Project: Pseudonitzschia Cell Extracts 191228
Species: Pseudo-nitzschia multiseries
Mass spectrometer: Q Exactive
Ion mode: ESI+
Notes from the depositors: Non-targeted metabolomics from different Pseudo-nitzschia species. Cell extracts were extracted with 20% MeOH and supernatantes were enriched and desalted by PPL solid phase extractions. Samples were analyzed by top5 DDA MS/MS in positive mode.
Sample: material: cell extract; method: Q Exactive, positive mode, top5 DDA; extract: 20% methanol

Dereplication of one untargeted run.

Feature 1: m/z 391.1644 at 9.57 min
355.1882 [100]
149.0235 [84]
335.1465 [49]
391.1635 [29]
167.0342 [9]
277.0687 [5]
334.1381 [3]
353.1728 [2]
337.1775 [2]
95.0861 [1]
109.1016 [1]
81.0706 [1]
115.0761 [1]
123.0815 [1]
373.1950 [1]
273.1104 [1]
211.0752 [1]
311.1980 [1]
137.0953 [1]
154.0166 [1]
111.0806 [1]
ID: Likely formula C20H29ClO4 ([M+Na]+, ion C20H29ClNaO4+). Confidence 0.95.
Annotated peaks: 149.0235 = C8H5O3+; 167.0342 = C8H7O4+; 355.1882 = C20H28NaO4+; 391.1635 = precursor

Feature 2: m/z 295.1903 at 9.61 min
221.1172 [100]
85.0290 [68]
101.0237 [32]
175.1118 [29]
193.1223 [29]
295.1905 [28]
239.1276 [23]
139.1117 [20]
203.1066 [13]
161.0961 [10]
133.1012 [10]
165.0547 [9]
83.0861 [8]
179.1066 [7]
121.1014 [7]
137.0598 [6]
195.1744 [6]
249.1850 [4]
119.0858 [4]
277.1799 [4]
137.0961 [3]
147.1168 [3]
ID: Likely formula C17H26O4 ([M+H]+, ion C17H27O4+). Confidence 0.87.
Annotated peaks: 83.0861 = C6H11+; 85.0290 = C4H5O2+; 101.0237 = C4H5O3+; 121.1014 = C9H13+; 133.1012 = C10H13+; 137.0598 = C8H9O2+; 139.1117 = C9H15O+; 161.0961 = C11H13O+; 165.0547 = C9H9O3+; 175.1118 = C12H15O+; 179.1066 = C11H15O2+; 193.1223 = C12H17O2+; 195.1744 = C13H23O+; 221.1172 = C13H17O3+; 239.1276 = C13H19O4+; 249.1850 = C16H25O2+; 295.1905 = precursor

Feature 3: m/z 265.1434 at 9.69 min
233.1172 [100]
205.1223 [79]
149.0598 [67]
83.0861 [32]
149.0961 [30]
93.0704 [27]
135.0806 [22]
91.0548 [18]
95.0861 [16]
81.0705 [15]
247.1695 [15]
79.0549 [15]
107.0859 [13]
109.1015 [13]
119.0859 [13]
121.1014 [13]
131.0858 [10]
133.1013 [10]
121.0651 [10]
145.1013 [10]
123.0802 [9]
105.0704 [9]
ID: Likely formula C15H20O4 ([M+H]+, ion C15H21O4+). Confidence 0.95.
Annotated peaks: 79.0549 = C6H7+; 81.0705 = C6H9+; 83.0861 = C6H11+; 91.0548 = C7H7+; 93.0704 = C7H9+; 95.0861 = C7H11+; 105.0704 = C8H9+; 107.0859 = C8H11+; 109.1015 = C8H13+; 119.0859 = C9H11+; 121.0651 = C8H9O+; 121.1014 = C9H13+; 123.0802 = C8H11O+; 131.0858 = C10H11+; 133.1013 = C10H13+; 135.0806 = C9H11O+; 145.1013 = C11H13+; 149.0598 = C9H9O2+; 149.0961 = C10H13O+; 205.1223 = C13H17O2+; 233.1172 = C14H17O3+

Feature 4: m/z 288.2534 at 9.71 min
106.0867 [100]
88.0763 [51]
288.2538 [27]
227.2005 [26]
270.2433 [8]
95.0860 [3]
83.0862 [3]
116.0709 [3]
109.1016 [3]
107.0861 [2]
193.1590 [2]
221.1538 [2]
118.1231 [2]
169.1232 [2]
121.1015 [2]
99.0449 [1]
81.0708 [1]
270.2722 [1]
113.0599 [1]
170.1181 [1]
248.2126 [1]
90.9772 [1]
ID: Lauryl diethanolamide, C16H33NO3, [M+H]+, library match (level 2). SMILES CCCCCCCCCCCC(=O)N(CCO)CCO Branching and double-bond position are not determined by this spectrum. (Lipids and lipid-like molecules / Fatty Acyls).
Annotated peaks: 81.0708 = C6H9+; 83.0862 = C6H11+; 88.0763 = C4H10NO+; 95.0860 = C7H11+; 106.0867 = C4H12NO2+; 109.1016 = C8H13+; 227.2005 = C14H27O2+; 270.2433 = C16H32NO2+; 288.2538 = precursor

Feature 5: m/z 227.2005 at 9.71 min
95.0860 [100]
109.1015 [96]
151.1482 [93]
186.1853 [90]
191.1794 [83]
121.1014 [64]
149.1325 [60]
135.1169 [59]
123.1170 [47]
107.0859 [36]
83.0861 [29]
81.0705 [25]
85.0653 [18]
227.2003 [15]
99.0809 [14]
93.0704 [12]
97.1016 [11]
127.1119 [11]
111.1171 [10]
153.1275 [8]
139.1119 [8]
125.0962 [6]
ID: Ion formula C14H27O2+; adduct and structure open. Confidence 1.00.
Annotated peaks: 81.0705 = C6H9+; 83.0861 = C6H11+; 85.0653 = C5H9O+; 93.0704 = C7H9+; 95.0860 = C7H11+; 97.1016 = C7H13+; 99.0809 = C6H11O+; 107.0859 = C8H11+; 109.1015 = C8H13+; 111.1171 = C8H15+; 121.1014 = C9H13+; 123.1170 = C9H15+; 125.0962 = C8H13O+; 127.1119 = C8H15O+; 139.1119 = C9H15O+; 149.1325 = C11H17+; 151.1482 = C11H19+; 153.1275 = C10H17O+; 191.1794 = C14H23+; 227.2003 = precursor

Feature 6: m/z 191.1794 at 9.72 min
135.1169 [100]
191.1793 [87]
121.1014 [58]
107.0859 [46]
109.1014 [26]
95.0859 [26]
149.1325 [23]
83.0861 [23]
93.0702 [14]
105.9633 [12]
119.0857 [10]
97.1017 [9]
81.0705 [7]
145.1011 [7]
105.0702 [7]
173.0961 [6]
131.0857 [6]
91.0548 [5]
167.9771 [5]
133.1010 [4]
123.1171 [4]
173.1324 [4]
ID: Ion formula C14H23+; adduct and structure open. Confidence 1.00. May be an in-source fragment of 5.
Annotated peaks: 81.0705 = C6H9+; 83.0861 = C6H11+; 91.0548 = C7H7+; 93.0702 = C7H9+; 95.0859 = C7H11+; 97.1017 = C7H13+; 105.0702 = C8H9+; 107.0859 = C8H11+; 109.1014 = C8H13+; 119.0857 = C9H11+; 121.1014 = C9H13+; 123.1171 = C9H15+; 133.1010 = C10H13+; 135.1169 = C10H15+; 149.1325 = C11H17+; 191.1793 = precursor

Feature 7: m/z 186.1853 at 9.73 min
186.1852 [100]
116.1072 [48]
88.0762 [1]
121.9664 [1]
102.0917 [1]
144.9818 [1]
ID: Likely formula C11H23NO ([M+H]+, ion C11H24NO+). Confidence 0.97.
Possible structures for C11H23NO [M+H]+ (probability): 4-methyl-N-(2-methylbutyl)pentanamide, CCC(C)CNC(=O)CCC(C)C 18%; CCC(C)CNC(=O)C(C)C(C)C (in silico) 7%; N-[(2S)-2-methylbutyl]hexanamide, CCCCCC(=O)NCC(C)CC 3%; other 72%
Annotated peaks: 116.1072 = C6H14NO+; 186.1852 = precursor

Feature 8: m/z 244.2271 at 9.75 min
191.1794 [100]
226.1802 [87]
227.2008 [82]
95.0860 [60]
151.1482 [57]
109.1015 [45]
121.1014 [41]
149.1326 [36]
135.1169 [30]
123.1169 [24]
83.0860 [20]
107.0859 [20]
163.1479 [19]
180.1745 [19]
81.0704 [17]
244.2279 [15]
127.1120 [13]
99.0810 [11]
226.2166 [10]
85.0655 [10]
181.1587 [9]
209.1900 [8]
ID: Likely formula C14H26O2 ([M+NH4]+, ion C14H30NO2+). Confidence 0.94.
Annotated peaks: 81.0704 = C6H9+; 83.0860 = C6H11+; 85.0655 = C5H9O+; 95.0860 = C7H11+; 99.0810 = C6H11O+; 107.0859 = C8H11+; 109.1015 = C8H13+; 121.1014 = C9H13+; 123.1169 = C9H15+; 127.1120 = C8H15O+; 149.1326 = C11H17+; 151.1482 = C11H19+; 163.1479 = C12H19+; 180.1745 = C12H22N+; 181.1587 = C12H21O+; 191.1794 = C14H23+; 209.1900 = C14H25O+; 226.2166 = C14H28NO+; 227.2008 = C14H27O2+; 244.2279 = precursor
